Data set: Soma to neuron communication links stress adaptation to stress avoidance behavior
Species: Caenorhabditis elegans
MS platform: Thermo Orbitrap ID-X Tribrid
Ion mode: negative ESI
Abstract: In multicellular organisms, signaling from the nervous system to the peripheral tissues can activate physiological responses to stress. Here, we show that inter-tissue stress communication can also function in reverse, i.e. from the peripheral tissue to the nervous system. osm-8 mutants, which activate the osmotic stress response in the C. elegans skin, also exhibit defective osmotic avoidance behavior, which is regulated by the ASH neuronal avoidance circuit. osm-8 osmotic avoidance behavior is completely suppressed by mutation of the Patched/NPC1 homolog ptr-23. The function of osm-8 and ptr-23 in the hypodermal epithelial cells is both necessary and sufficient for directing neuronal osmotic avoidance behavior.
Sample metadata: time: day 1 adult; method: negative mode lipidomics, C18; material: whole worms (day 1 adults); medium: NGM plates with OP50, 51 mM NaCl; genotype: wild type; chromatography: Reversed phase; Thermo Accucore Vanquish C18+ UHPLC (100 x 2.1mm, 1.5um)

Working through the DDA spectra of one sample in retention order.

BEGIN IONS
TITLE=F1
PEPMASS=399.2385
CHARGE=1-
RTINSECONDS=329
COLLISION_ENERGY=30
157.063 273
87.044 335 C4H7O2-
73.029 329 C3H5O2-
59.014 999 C2H3O2-
END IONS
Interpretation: Composition C21H35O7-; not identified further.

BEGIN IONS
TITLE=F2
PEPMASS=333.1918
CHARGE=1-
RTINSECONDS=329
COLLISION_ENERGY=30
87.008 233 C3H3O3-
73.030 223 C3H5O2-
59.014 999 C2H3O2-
END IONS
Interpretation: Composition C16H29O7-; not identified further.

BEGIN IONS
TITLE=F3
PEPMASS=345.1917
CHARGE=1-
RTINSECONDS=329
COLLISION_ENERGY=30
169.832 121
87.009 338 C3H3O3-
59.014 999 C2H3O2-
END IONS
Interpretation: Composition C17H29O7-; not identified further.
